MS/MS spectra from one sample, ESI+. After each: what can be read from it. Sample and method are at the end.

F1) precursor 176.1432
strong (>30%): 176.1431 [precursor]
medium (5-30%): 134.0965 [C9H12N+ loss of C3H6] 95.0854 [C7H11+ loss of C5H7N] 135.0441 121.1011 [C9H13+ loss of C3H5N] 93.0697 [C7H9+ loss of C5H9N]
weak (<5%): 107.0852 [C8H11+ loss of C4H7N] 135.1166 [C10H15+ loss of C2H3N] 81.0699 [C6H9+ loss of C6H9N] 143.8773 163.1973 160.8343
Result: The ion is C12H18N+. Confidence 0.99. tR 6.7 min.

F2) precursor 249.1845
strong (>30%): 249.1838 [precursor] 135.1166 [C10H15+ loss of C6H10O2] 95.0853 [C7H11+ loss of C9H14O2] 107.0855 [C8H11+ loss of C8H14O2] 189.1644 [C14H21+ loss of C2H4O2] 121.1012 [C9H13+ loss of C7H12O2]
medium (5-30%): 93.0700 [C7H9+ loss of C9H16O2] 133.1010 [C10H13+ loss of C6H12O2] 231.1746 [C16H23O+ loss of H2O] 81.0699 [C6H9+ loss of C10H16O2] 109.1012 [C8H13+ loss of C8H12O2] 193.1232 [C12H17O2+ loss of C4H8] 83.0858 [C6H11+ loss of C10H14O2] 149.1327 [C11H17+ loss of C5H8O2] 119.0852 [C9H11+ loss of C7H14O2] 213.1647 175.1124 [C12H15O+ loss of C4H10O] 147.1170 [C11H15+ loss of C5H10O2] 135.0804 [C9H11O+ loss of C7H14O] 55.0546 [C4H7+ loss of C12H18O2] 113.0410 94.0870 97.1006 [C7H13+ loss of C9H12O2] 69.0704 [C5H9+ loss of C11H16O2] 137.0955 [C9H13O+ loss of C7H12O]
weak (<5%): 90.9432
Result: The ion is C16H25O2+. Confidence 1.00. tR 6.7 min.

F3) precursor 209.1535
strong (>30%): 149.1324 [C11H17+ loss of C2H4O2] 95.0855 [C7H11+ loss of C6H10O2] 84.9597 107.0854 [C8H11+ loss of C5H10O2] 191.1429 [C13H19O+ loss of H2O] 81.0700 [C6H9+ loss of C7H12O2] 93.0699 [C7H9+ loss of C6H12O2]
medium (5-30%): 209.1534 [precursor] 109.1014 [C8H13+ loss of C5H8O2] 117.9595 67.0545 [C5H7+ loss of C8H14O2] 121.1008 [C9H13+ loss of C4H8O2] 173.1318 [C13H17+ loss of 2 H2O] 135.0815 149.0594 143.9972 102.9705 147.1165 [C11H15+ loss of C2H6O2] 149.0956 [C10H13O+ loss of C3H8O] 153.0903 [C9H13O2+ loss of C4H8]
weak (<5%): 78.9929 64.9256
Result: The ion is C13H21O2+. Confidence 1.00. tR 6.7 min.

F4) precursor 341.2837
strong (>30%): 341.2839 [precursor] 323.2733 [C24H35+ loss of H2O]
medium (5-30%): 301.1400 135.1163 [C10H15+] 81.0700 [C6H9+] 213.1638 [C16H21+ loss of C8H16O] 324.2763 133.1011 [C10H13+] 95.0854 [C7H11+] 161.1321 [C12H17+ loss of C12H20O] 109.1012 [C8H13+] 227.1794 [C17H23+ loss of C7H14O] 159.1165 [C12H15+ loss of C12H22O] 107.0856 [C8H11+] 121.1011 [C9H13+] 187.1484 [C14H19+ loss of C10H18O] 267.2103 [C20H27+ loss of C4H10O] 145.1008 [C11H13+ loss of C13H24O] 175.1473 [C13H19+ loss of C11H18O]
weak (<5%): 189.1635 [C14H21+ loss of C10H16O] 185.1322 [C14H17+ loss of C10H20O] 199.1478 [C15H19+ loss of C9H18O] 203.1781 149.1324 [C11H17+ loss of C13H20O] 173.1327 [C13H17+ loss of C11H20O] 147.1171 [C11H15+ loss of C13H22O] 123.1167 [C9H15+] 215.1785 [C16H23+ loss of C8H14O]
Result: The ion is C24H37O+. Likely class: Steroids and steroid derivatives. Confidence 1.00. tR 6.8 min.

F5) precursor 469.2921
strong (>30%): 155.0103 [C3H8O5P+] 98.9842 [H4O4P+]
medium (5-30%): 229.0480 [C6H14O7P+] 173.0209 [C3H10O6P+] 97.1012 [C7H13+]
weak (<5%): 57.0339 [C3H5O+]
Result: [M+H]+ of LPG O-16:1, C22H45O8P. Confidence 0.92. tR 6.8 min.

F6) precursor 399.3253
strong (>30%): 399.3250 [precursor] 95.0857 [C7H11+]
medium (5-30%): 109.1010 [C8H13+] 135.1168 [C10H15+] 133.1010 [C10H13+] 161.1325 [C12H17+] 121.1008 [C9H13+] 149.1323 [C11H17+] 215.1794 [C16H23+ loss of C11H20O2] 147.1165 [C11H15+] 81.0699 [C6H9+] 107.0853 [C8H11+] 175.1480 [C13H19+] 263.2007 [C17H27O2+ loss of C10H16] 203.1794 [C15H23+ loss of C12H20O2] 93.0697 [C7H9+] 289.2151 [C19H29O2+ loss of C8H14] 119.0855 [C9H11+] 105.0700 [C8H9+] 69.0702 [C5H9+] 159.1159 [C12H15+] 257.2253 [C19H29+ loss of C8H14O2] 317.2449 163.1474 [C12H19+] 189.1629 [C14H21+] 67.0547 [C5H7+] 83.0852 [C6H11+] 229.1955 [C17H25+ loss of C10H18O2]
Result: Ion C27H43O2+, likely [M+H-2H2O]+ of C27H46O4; structure open. Confidence 0.72. tR 6.8 min.
Ranked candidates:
- 3beta,7beta-Dihydroxy-5beta-cholestan-26-oic acid, CC(CCCC(C)C1CCC2C3C(O)CC4CC(O)CCC4(C)C3CCC12C)C(=O)O as [M+H-2H2O]+, p=0.21
- 3-hydroxy-5-cholestenoic acid, CC(CCCC(C)C1CCC2C3CC=C4CC(O)CCC4(C)C3CCC12C)C(=O)O as [M+H-H2O]+, p=0.20
- other, p=0.59

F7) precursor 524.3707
strong (>30%): 184.0732 [C5H15NO4P+] 104.1068 [C5H14NO+]
medium (5-30%): 86.0965 [C5H12N+] 524.3703 [precursor]
weak (<5%): 506.3608 [C26H53NO6P+ loss of H2O] 124.9999 [C2H6O4P+]
Result: lysophosphatidylcholine; LPC 18:0; C26H54NO7P; [M+H]+. tR 6.9 min.

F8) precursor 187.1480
strong (>30%): 187.1476 [precursor] 145.1011 [C11H13+ loss of C3H6] 88.0214
medium (5-30%): 122.9644 159.1165 [C12H15+ loss of C2H4]
weak (<5%): 131.0859 [C10H11+ loss of C4H8] 178.9773
Result: The ion is C14H19+. Confidence 1.00. tR 7.0 min.

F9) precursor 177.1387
strong (>30%): 177.1377 [precursor] 134.0964 [C9H12N+ loss of C2H5N]
medium (5-30%): 119.0490 107.0852 [C8H11+ loss of C3H6N2] 91.0544 [C7H7+ loss of C4H10N2] 121.1013 [C9H13+ loss of C2H4N2]
weak (<5%): 136.0873 111.9684 105.0556 57.9774
Result: The ion is C11H17N2+. Confidence 1.00. tR 7.2 min.
Ranked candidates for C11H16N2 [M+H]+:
- 1-methyl-3-phenylpiperazine, CN1CCNC(c2ccccc2)C1, p=0.15
- 1-(3-Methylphenyl)piperazine, Cc1cccc(N2CCNCC2)c1, p=0.10
- 1-(4-methylphenyl)piperazine, Cc1ccc(N2CCNCC2)cc1, p=0.03
- other, p=0.72

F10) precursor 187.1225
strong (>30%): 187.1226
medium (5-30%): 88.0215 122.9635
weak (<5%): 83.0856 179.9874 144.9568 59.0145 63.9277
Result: Not annotated. tR 7.4 min.

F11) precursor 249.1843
strong (>30%): 203.1790 [C15H23+ loss of CH2O2]
medium (5-30%): 133.1013 [C10H13+ loss of C6H12O2] 109.1009 [C8H13+ loss of C8H12O2] 147.1163 [C11H15+ loss of C5H10O2] 204.1815 153.0914 [C9H13O2+ loss of C7H12] 184.9379 119.0854 [C9H11+ loss of C7H14O2] 115.9874 71.9611 121.1006 [C9H13+ loss of C7H12O2] 93.0698 [C7H9+ loss of C9H16O2]
weak (<5%): 135.1165 [C10H15+ loss of C6H10O2] 80.0583
Result: The ion is C16H25O2+. Confidence 1.00. tR 7.5 min.

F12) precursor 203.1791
strong (>30%): 203.1792 [precursor] 133.1011 [C10H13+ loss of C5H10] 147.1167 [C11H15+ loss of C4H8]
medium (5-30%): 119.0855 [C9H11+ loss of C6H12] 95.0855 [C7H11+ loss of C8H12] 161.1320 [C12H17+ loss of C3H6] 109.1009 [C8H13+ loss of C7H10] 111.9681 105.0696 [C8H9+ loss of C7H14] 107.0851 [C8H11+ loss of C7H12] 129.9784
weak (<5%): 175.1480 [C13H19+ loss of C2H4] 121.1008 [C9H13+ loss of C6H10] 69.0700 [C5H9+ loss of C10H14] 81.0698 [C6H9+ loss of C9H14] 112.9664 83.0856 [C6H11+ loss of C9H12] 93.0698 [C7H9+ loss of C8H14] 176.1186 97.1005 [C7H13+ loss of C8H10] 67.0544 [C5H7+ loss of C10H16] 55.0546 [C4H7+ loss of C11H16] 190.1086 86.9793 71.0860 [C5H11+ loss of C10H12]
Result: The ion is C15H23+. Confidence 1.00. Possibly an in-source product of F11. tR 7.5 min.

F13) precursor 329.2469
strong (>30%): 329.2468 [precursor]
medium (5-30%): 81.0702 [C6H9+] 133.1013 [C10H13+ loss of C12H20O2] 161.1330 [C12H17+ loss of C10H16O2] 95.0858 [C7H11+] 107.0856 [C8H11+] 131.0857 [C10H11+ loss of C12H22O2] 119.0859 [C9H11+] 121.1014 [C9H13+] 163.1486 [C12H19+ loss of C10H14O2] 105.0701 [C8H9+] 145.1017 [C11H13+ loss of C11H20O2] 147.1172 [C11H15+ loss of C11H18O2] 187.1483 [C14H19+ loss of C8H14O2] 293.2244
weak (<5%): 173.1315 [C13H17+ loss of C9H16O2] 79.0549 [C6H7+] 169.1017 [C13H13+ loss of C9H20O2] 53.9539 93.0700 [C7H9+] 74.0928
Result: The ion is C22H33O2+. Confidence 1.00. tR 7.7 min.

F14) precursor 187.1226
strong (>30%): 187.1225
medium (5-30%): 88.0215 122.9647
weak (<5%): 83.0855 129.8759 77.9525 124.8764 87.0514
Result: Unknown. tR 7.8 min.

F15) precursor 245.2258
strong (>30%): 245.2273 [precursor]
medium (5-30%): 161.1329 [C12H17+ loss of C6H12] 119.0859 [C9H11+ loss of C9H18] 133.1013 [C10H13+ loss of C8H16] 147.1172 [C11H15+ loss of C7H14] 121.1009 [C9H13+ loss of C9H16] 67.0546 [C5H7+ loss of C13H22] 81.0702 [C6H9+ loss of C12H20] 175.1492 107.0854 [C8H11+ loss of C10H18] 105.0701 [C8H9+ loss of C10H20] 95.0859 [C7H11+ loss of C11H18] 93.0701 [C7H9+ loss of C11H20] 149.1330 [C11H17+ loss of C7H12] 163.1480 [C12H19+ loss of C6H10] 231.1988 83.0858 [C6H11+ loss of C12H18] 189.1646 [C14H21+ loss of C4H8]
Result: The ion is C18H29+. Confidence 1.00. tR 7.9 min.

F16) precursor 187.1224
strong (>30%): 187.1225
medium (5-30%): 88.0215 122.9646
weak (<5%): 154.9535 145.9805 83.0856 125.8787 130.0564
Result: No confident match or formula. tR 8.1 min.

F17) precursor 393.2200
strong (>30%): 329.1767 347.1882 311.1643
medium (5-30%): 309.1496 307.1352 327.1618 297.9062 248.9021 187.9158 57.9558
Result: No confident match or formula. tR 8.2 min.

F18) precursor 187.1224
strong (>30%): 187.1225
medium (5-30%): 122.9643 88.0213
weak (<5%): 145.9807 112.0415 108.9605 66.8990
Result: Unassigned. tR 8.5 min.

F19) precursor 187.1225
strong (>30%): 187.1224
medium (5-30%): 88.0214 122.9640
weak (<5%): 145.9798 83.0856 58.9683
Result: No annotation. tR 8.7 min.

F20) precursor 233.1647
strong (>30%): 233.1646 [precursor]
medium (5-30%): 174.1274 [C12H16N+ loss of C2H5NO] 148.1116 [C10H14N+ loss of C4H7NO] 148.0850 190.1586 [C13H20N+ loss of HNCO]
weak (<5%): 147.0025 90.0683 60.0785 80.9364
Result: The ion is C14H21N2O+. Confidence 0.99. tR 8.8 min.

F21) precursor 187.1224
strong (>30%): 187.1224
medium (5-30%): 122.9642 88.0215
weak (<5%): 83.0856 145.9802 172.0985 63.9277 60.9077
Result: Unassigned. tR 8.8 min.

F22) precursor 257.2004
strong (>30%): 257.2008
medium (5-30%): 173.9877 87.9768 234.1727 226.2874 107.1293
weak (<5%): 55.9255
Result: Unknown. tR 9.0 min.

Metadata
Organism or sample type: Rattus
Mass spectrometer: Q Exactive
Preparation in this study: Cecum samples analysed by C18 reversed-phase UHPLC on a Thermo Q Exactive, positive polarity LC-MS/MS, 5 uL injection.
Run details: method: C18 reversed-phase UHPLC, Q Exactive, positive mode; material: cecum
Data set: SEED - Rat Cecum
